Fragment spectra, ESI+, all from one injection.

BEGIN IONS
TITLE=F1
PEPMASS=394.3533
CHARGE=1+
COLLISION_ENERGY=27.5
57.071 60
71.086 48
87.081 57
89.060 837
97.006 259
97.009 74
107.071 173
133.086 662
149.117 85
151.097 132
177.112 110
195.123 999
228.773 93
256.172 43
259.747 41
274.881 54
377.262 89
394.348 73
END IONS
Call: Likely formula C21H44O5 ([M+NH4]+, ion C21H48NO5+). (p = 0.95). It comes off at 1062 s.
Structure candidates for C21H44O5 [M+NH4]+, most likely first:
  2-[2-[2-(2-tridecoxyethoxy)ethoxy]ethoxy]ethanol, CCCCCCCCCCCCCOCCOCCOCCOCCO: 13%
  2-[2-[2-(2-tridecan-7-yloxyethoxy)ethoxy]ethoxy]ethanol, CCCCCCC(CCCCCC)OCCOCCOCCOCCO: 6%
  CCCCCCCCCCCC(C)OCCOCCOCCOCCO (in silico): 4%
  other: 77%
Peak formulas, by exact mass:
  195.123 C8H19O5+
  151.097 C6H15O4+
  149.117 C7H17O3+
  107.071 C4H11O3+
  87.081 C5H11O+
  71.086 C5H11+
  57.071 C4H9+

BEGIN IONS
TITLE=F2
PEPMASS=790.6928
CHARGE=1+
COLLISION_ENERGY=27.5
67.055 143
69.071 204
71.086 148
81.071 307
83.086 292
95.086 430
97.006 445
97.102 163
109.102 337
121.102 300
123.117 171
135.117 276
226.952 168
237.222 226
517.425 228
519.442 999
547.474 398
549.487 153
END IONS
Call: [M+NH4]+ of TG 46:3, C49H88O6 (rule-based lipid annotation). It comes off at 1062 s.
Peak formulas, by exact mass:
  547.474 C35H63O4+
  519.442 C33H59O4+
  237.222 C16H29O+
  135.117 C10H15+
  123.117 C9H15+
  121.102 C9H13+
  109.102 C8H13+
  97.102 C7H13+
  95.086 C7H11+
  83.086 C6H11+
  81.071 C6H9+
  71.086 C5H11+
  69.071 C5H9+
  67.055 C5H7+

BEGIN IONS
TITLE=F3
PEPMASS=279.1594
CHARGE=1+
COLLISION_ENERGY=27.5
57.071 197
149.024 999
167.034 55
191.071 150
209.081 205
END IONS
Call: Likely formula C16H22O4 ([M+H]+, ion C16H23O4+). Likely class: Benzene and substituted derivatives. (p = 0.96). It comes off at 1063 s.
Structure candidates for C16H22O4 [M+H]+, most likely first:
  2-O-pentan-2-yl 1-O-propyl benzene-1,2-dicarboxylate, CCCOC(=O)c1ccccc1C(=O)OC(C)CCC: 6%
  Dibutyl phthalate, CCCCOC(=O)c1ccccc1C(=O)OCCCC: 4%
  Diisobutyl phthalate, CC(C)COC(=O)c1ccccc1C(=O)OCC(C)C: 3%
  other: 87%
Peak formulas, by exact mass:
  209.081 C11H13O4+ (C5H10 lost)
  191.071 C11H11O3+ (C5H12O lost)
  167.034 C8H7O4+
  149.024 C8H5O3+
  57.071 C4H9+

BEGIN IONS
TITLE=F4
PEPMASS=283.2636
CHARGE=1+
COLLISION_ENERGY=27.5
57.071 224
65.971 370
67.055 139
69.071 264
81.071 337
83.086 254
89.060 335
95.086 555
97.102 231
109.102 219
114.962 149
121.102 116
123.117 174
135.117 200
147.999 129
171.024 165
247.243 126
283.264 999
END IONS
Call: Likely formula C18H34O2 ([M+H]+, ion C18H35O2+). (p = 0.91). It comes off at 1067 s.
Peak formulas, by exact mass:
  283.264 precursor
  247.243 C18H31+ (2 H2O lost)
  135.117 C10H15+
  123.117 C9H15+
  121.102 C9H13+
  109.102 C8H13+
  97.102 C7H13+
  95.086 C7H11+
  83.086 C6H11+
  81.071 C6H9+
  69.071 C5H9+
  67.055 C5H7+
  57.071 C4H9+

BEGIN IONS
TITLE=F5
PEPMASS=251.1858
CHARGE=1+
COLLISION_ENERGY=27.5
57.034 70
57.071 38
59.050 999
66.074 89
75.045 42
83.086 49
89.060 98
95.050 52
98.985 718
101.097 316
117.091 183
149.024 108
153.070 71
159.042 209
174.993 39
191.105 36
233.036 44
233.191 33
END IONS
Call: Likely formula C12H26O5 ([M+H]+, ion C12H27O5+). (p = 0.98). It comes off at 1068 s.
Structure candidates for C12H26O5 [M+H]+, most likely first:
  Tetrapropylene glycol, CC(O)COC(C)COC(C)COC(C)CO: 31%
  1-[2-[2-(2-hydroxypropoxy)propoxy]propoxy]propan-2-ol, CC(O)COCC(C)OCC(C)OCC(C)O: 6%
  3-[3-[3-(3-hydroxypropoxy)propoxy]propoxy]propan-1-ol, OCCCOCCCOCCCOCCCO: 5%
  CC(O)COC(C)COCC(C)OCC(C)O: 3%
  other: 55%
Peak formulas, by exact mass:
  117.091 C6H13O2+
  101.097 C6H13O+
  95.050 C6H7O+
  89.060 C4H9O2+
  83.086 C6H11+
  75.045 C3H7O2+
  59.050 C3H7O+
  57.034 C3H5O+

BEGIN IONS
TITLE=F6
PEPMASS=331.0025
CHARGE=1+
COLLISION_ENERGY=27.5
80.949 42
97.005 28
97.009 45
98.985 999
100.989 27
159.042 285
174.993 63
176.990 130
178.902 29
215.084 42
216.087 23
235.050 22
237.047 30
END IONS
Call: Unknown. It comes off at 1069 s.

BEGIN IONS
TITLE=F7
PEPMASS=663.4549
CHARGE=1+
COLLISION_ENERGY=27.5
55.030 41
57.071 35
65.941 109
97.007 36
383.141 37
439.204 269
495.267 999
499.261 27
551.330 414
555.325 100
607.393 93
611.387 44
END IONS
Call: Putatively Tris(2,4-di-tert-butylphenyl)phosphate (C42H63O4P, [M+H]+): CC(C)(C)c1ccc(OP(=O)(Oc2ccc(C(C)(C)C)cc2C(C)(C)C)Oc2ccc(C(C)(C)C)cc2C(C)(C)C)c(C(C)(C)C)c1. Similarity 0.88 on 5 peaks. It comes off at 1072 s.
Peak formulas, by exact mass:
  607.393 C38H56O4P+ (C4H8 lost)
  551.330 C34H48O4P+
  495.267 C30H40O4P+
  439.204 C26H32O4P+
  383.141 C22H24O4P+

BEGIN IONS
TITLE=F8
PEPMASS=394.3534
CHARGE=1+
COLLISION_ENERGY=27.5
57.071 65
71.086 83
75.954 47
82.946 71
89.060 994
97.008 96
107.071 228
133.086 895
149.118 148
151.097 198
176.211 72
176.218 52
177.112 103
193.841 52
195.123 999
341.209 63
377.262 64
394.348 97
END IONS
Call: Likely formula C21H44O5 ([M+NH4]+, ion C21H48NO5+). (p = 0.96). It comes off at 1072 s.
Structure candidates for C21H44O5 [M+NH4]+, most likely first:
  2-[2-[2-(2-tridecoxyethoxy)ethoxy]ethoxy]ethanol, CCCCCCCCCCCCCOCCOCCOCCOCCO: 13%
  2-[2-[2-(2-tridecan-7-yloxyethoxy)ethoxy]ethoxy]ethanol, CCCCCCC(CCCCCC)OCCOCCOCCOCCO: 6%
  CCCCCCCCCCCC(C)OCCOCCOCCOCCO (in silico): 4%
  other: 77%
Peak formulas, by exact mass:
  195.123 C8H19O5+
  151.097 C6H15O4+
  149.118 C7H17O3+
  107.071 C4H11O3+
  71.086 C5H11+
  57.071 C4H9+

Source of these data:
Organism: Homo sapiens
MS platform: Thermo Q Exactive Orbitrap
Material: Adipocyte spheroids
Time: day 6
Strain: TERT-hWA
Extract: hexane phase
Method: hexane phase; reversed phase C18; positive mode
Treatment: adipogenic differentiation cocktail
Study: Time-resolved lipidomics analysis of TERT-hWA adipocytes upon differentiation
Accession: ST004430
